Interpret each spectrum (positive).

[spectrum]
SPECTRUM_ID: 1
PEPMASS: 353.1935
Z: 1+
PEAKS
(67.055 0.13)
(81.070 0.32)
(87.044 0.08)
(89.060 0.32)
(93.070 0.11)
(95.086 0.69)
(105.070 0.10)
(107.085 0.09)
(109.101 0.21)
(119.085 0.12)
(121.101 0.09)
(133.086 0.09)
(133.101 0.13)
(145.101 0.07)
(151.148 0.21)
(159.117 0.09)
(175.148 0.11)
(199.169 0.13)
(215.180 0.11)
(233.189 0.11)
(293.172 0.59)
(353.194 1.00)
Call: C17H30NaO6+; most likely C17H30O6 as [M+Na]+. No structure assigned. Elutes at 358 s.

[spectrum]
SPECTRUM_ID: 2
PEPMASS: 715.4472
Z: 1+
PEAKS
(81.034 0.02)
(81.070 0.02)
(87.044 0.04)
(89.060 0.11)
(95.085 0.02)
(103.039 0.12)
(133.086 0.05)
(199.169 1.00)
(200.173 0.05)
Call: The ion is C34H67O15+. Elutes at 362 s.

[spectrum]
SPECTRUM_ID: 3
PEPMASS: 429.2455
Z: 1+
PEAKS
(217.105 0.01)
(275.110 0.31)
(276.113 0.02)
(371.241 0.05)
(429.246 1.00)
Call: C20H38NaO8+; most likely C20H38O8 as [M+Na]+. No structure assigned. Elutes at 363 s.
Structure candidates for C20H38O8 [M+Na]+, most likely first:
CCCCCCCCCC(=O)OCCOCCOCCOCCOCC(=O)O 46%
none of these 54%

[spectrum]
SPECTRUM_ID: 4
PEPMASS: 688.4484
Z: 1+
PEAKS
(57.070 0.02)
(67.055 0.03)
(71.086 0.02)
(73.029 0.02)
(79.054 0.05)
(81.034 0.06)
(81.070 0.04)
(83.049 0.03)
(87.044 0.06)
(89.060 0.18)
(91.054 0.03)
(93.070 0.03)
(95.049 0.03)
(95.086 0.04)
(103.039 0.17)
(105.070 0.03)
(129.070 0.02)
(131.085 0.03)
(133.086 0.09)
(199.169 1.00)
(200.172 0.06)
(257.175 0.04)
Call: C32H66NO14+; most likely C32H62O14 as [M+NH4]+. No structure assigned. Likely class: Carboxylic acids and derivatives. Elutes at 364 s.
Structure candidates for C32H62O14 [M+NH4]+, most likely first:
CCCCCCCCCC(=O)OCCOCCOCCOCCOCCOCCOCCOCCOCCOCCOCC(=O)O 50%
CCCCCCCCCC(=O)OCCOC(=O)COCCOCCOCCOCCOCCOCCOCCOCCOCCO (in silico) 5%
none of these 45%

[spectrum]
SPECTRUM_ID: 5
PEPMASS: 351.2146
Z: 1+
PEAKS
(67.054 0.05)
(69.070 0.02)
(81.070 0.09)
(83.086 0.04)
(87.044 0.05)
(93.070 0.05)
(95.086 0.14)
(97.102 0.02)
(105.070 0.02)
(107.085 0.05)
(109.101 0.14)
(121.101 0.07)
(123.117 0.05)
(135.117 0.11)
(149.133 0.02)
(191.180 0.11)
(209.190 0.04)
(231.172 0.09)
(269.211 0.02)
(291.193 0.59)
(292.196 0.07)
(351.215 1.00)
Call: C18H32NaO5+; most likely C18H32O5 as [M+Na]+. No structure assigned. Elutes at 368 s.

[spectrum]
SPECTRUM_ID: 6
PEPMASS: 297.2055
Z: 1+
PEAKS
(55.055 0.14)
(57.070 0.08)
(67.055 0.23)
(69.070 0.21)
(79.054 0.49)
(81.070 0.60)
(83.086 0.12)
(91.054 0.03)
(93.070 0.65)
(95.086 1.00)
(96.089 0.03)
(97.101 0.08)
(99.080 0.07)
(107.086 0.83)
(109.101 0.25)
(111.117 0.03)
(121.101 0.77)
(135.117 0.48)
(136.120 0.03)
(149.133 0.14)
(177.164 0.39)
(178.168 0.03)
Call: Precursor ion composition C17H29O4+; no structure assigned. Elutes at 369 s.

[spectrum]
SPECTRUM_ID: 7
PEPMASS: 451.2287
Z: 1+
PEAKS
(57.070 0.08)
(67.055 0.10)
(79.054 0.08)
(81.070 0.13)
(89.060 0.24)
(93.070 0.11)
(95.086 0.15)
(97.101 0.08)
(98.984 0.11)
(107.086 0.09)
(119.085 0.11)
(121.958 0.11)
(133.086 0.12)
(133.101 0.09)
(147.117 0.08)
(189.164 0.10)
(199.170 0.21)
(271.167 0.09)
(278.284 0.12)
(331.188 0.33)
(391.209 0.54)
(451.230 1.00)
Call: C22H36NaO8+; most likely C22H36O8 as [M+Na]+. No structure assigned. Elutes at 370 s.

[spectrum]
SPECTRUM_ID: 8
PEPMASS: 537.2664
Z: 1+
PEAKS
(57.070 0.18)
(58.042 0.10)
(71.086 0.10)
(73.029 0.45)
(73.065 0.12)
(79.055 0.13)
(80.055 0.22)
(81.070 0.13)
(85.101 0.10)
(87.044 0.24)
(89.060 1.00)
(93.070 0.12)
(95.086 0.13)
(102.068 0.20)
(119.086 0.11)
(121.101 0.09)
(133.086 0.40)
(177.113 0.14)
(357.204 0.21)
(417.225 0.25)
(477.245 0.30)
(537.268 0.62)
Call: C26H42NaO10+; most likely C26H42O10 as [M+Na]+. No structure assigned. Elutes at 374 s.

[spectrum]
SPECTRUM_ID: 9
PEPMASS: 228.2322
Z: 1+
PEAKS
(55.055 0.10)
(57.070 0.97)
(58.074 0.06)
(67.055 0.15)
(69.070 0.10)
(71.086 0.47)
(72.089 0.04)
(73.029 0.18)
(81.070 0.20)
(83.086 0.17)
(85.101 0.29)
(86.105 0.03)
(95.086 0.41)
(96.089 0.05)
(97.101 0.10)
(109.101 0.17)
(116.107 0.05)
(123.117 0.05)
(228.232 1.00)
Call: The ion is C14H30NO+. Elutes at 395 s.

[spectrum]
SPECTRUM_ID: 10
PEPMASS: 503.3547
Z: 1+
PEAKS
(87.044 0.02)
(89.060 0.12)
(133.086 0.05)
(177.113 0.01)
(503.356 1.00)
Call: C25H52NaO8+; most likely C25H52O8 as [M+Na]+. No structure assigned. Likely class: Organooxygen compounds. This ion alone may not settle the call. Elutes at 402 s.

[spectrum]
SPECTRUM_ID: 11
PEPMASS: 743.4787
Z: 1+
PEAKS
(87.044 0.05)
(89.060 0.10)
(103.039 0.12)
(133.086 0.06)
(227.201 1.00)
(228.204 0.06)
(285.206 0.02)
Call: The ion is C36H71O15+. Likely class: Carboxylic acids and derivatives. Elutes at 404 s.

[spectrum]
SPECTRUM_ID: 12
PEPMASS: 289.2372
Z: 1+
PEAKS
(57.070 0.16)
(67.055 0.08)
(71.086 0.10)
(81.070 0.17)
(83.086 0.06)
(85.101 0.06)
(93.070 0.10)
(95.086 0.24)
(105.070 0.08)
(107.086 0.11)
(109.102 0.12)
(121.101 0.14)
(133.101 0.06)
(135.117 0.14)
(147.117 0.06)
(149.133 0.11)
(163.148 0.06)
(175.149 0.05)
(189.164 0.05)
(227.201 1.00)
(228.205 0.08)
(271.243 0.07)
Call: C16H33O4+; most likely C16H32O4 as [M+H]+. No structure assigned. Likely class: Fatty Acyls. Elutes at 409 s.
Structure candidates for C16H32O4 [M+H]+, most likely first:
Diethylene glycol monolaurate, CCCCCCCCCCCC(=O)OCCOCCO 29%
none of these 71%

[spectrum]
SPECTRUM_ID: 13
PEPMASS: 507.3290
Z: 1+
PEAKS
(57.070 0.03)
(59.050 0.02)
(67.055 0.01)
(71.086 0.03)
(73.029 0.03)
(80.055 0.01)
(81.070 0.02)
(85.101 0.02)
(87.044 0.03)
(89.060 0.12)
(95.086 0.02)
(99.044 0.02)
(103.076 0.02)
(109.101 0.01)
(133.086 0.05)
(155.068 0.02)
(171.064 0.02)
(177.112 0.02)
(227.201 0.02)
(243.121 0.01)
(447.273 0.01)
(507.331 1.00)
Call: C27H48NaO7+; most likely C27H48O7 as [M+Na]+. No structure assigned. Elutes at 416 s.
Structure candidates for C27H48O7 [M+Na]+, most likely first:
CCCCCCC(C)(C)c1ccc(OCCOCCOCCOCCOCCOCCO)cc1 35%
CCCCCCCCCc1ccc(OCCOCCOCCOCCOCCOCCO)cc1 6%
none of these 59%

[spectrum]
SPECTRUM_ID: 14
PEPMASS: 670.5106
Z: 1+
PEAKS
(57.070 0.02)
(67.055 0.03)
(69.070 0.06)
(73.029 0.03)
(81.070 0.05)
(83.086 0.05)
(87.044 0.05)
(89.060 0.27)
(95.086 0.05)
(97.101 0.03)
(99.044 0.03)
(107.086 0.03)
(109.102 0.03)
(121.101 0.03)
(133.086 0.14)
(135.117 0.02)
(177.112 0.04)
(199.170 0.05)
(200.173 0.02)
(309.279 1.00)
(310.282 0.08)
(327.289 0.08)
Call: The ion is C34H72NO11+. This ion alone may not settle the call. Elutes at 417 s.

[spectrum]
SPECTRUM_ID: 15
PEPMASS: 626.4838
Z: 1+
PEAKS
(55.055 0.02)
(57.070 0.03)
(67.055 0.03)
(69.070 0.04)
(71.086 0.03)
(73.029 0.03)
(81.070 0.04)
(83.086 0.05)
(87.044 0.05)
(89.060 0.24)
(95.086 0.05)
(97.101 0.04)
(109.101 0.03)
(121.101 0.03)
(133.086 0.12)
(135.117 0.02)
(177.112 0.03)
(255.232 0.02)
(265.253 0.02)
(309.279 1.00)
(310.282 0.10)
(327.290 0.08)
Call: C32H68NO10+; most likely C32H64O10 as [M+NH4]+. No structure assigned. Likely class: Fatty Acyls. Elutes at 418 s.

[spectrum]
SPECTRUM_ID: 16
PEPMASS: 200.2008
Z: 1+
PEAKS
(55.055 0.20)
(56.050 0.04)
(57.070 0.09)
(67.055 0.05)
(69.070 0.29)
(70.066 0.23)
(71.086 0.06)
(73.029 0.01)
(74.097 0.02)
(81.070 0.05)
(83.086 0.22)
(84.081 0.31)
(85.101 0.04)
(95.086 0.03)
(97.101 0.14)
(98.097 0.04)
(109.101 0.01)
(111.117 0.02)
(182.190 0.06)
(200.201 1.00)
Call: C12H26NO+; most likely C12H25NO as [M+H]+. No structure assigned. Elutes at 424 s.

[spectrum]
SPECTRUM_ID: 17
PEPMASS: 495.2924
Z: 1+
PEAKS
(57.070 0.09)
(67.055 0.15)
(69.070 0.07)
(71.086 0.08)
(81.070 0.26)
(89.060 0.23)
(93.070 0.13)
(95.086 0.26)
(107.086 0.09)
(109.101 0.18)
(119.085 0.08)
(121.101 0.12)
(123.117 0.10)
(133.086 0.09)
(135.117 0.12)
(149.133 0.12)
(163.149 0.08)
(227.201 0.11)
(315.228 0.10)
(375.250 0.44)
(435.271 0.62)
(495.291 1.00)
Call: C25H44NaO8+; most likely C25H44O8 as [M+Na]+. No structure assigned. Likely class: Carboxylic acids and derivatives. Elutes at 433 s.

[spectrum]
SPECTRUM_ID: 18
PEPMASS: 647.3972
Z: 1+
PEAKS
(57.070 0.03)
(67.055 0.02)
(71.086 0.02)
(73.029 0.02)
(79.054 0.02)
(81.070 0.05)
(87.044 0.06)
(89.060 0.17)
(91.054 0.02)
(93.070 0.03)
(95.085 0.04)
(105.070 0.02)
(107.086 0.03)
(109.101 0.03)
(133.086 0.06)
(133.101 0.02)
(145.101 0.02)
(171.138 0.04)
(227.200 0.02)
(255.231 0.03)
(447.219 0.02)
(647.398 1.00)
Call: C31H60NaO12+; most likely C31H60O12 as [M+Na]+. No structure assigned. Likely class: Carboxylic acids and derivatives. This ion alone may not settle the call. Elutes at 435 s.

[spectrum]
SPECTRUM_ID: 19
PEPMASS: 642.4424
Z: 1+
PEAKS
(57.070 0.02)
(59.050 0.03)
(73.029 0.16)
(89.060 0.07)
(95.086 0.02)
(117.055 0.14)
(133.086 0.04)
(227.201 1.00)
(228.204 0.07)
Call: C31H64NO12+; most likely C31H60O12 as [M+NH4]+. No structure assigned. Likely class: Carboxylic acids and derivatives. Elutes at 435 s.
Structure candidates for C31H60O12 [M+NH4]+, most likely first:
CCCCCCCCCCCC(=O)OCCOCCOCCOCCOCCOCCOCCOCCOCCC(=O)O 49%
CCCCCCCCCCCC(=O)OCCOCCOCCOCCOCCOCCOCCOCCOCC(=O)OC 25%
none of these 26%

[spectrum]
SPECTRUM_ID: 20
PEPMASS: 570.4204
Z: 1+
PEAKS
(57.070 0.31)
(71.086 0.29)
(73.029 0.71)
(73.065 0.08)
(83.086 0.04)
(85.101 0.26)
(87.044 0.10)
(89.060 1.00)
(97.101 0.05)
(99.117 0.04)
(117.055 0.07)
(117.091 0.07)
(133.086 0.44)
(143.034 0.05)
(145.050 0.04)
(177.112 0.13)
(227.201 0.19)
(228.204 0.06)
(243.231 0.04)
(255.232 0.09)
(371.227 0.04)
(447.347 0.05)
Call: C28H60NO10+; most likely C28H56O10 as [M+NH4]+. No structure assigned. Elutes at 436 s.
Structure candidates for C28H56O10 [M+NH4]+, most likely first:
CCCCCCCCCCCC(=O)OCCOCCOCCOCCOCCOCCOCCOCCO 25%
none of these 75%

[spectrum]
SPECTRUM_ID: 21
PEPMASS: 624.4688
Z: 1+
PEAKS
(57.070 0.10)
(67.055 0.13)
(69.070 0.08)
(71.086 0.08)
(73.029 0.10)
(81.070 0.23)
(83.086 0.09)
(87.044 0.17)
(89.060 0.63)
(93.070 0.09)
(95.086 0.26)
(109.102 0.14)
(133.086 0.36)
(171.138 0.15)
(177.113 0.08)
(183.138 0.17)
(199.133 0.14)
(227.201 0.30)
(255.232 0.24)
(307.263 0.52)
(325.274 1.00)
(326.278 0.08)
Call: C32H66NO10+; most likely C32H62O10 as [M+NH4]+. No structure assigned. Elutes at 436 s.
Structure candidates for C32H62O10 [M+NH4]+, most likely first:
CCCCCCC(O)CC=CCCCCCCCC(=O)OCCOCCOCCOCCOCCOCCOCCO (in silico) 10%
none of these 90%

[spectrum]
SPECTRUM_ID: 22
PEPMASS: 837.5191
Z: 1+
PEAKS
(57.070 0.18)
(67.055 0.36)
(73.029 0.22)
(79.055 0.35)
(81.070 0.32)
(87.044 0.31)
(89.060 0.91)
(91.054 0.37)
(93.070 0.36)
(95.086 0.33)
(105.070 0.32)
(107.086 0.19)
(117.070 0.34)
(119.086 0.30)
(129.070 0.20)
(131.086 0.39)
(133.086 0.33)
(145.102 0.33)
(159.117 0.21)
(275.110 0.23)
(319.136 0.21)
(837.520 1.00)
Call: C40H78NaO16+; most likely C40H78O16 as [M+Na]+. No structure assigned. This ion alone may not settle the call. Elutes at 442 s.

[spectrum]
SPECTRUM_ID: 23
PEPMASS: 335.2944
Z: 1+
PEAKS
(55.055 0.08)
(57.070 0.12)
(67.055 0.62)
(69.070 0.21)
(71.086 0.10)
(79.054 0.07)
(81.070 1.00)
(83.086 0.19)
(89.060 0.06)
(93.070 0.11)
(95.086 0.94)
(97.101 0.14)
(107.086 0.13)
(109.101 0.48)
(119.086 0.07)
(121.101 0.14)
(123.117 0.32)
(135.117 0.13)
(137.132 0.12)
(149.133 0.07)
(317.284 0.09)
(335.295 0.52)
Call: The ion is C22H39O2+. Likely class: Fatty Acyls. Elutes at 452 s.

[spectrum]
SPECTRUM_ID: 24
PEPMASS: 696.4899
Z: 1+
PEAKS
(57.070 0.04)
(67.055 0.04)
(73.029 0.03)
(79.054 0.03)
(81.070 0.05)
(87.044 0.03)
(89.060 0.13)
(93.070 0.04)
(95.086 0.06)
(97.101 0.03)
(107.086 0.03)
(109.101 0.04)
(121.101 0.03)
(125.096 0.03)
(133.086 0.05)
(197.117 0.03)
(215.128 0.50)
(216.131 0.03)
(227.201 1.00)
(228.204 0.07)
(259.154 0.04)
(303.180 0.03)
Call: C35H70NO12+; most likely C35H66O12 as [M+NH4]+. No structure assigned. Elutes at 456 s.
Structure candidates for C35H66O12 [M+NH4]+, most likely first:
CCCCCCCCCCCC(=O)OCCOCCOCCOCCOCCOCCOCCOC(=O)CCCCCCCC(=O)O (in silico) 14%
C#CCOCCOCCOCCOCCOCCOCCOCCOCCOCCOCCOC(=O)CCCCCCCCCCC 4%
none of these 82%

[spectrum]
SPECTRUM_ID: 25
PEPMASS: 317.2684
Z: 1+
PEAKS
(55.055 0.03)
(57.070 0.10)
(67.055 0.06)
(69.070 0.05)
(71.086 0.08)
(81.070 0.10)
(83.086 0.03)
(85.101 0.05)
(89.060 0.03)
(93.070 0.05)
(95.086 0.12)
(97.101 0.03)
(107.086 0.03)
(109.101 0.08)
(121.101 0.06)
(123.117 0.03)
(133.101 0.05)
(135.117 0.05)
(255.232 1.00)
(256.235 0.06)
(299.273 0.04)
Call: C18H37O4+; most likely C18H36O4 as [M+H]+. No structure assigned. Elutes at 457 s.
Structure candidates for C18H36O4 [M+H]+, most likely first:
2-(2-hydroxyethoxy)ethyl tetradecanoate, CCCCCCCCCCCCCC(=O)OCCOCCO 26%
none of these 74%

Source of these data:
Sample origin: Homo sapiens
Acquired on: Q Exactive
Study design: Study assesses how swabs used for collecting fecal samples affect LC-MS metabolomics. Swab types S1, S2 and S3 were extracted with water, ethanol or methanol at different concentrations, alongside swab-free blanks and fecal dilution series.
Material: feces
Method: C18 RP-UHPLC Q Exactive positive
Extract: 90% methanol
Swab type: S1
Study: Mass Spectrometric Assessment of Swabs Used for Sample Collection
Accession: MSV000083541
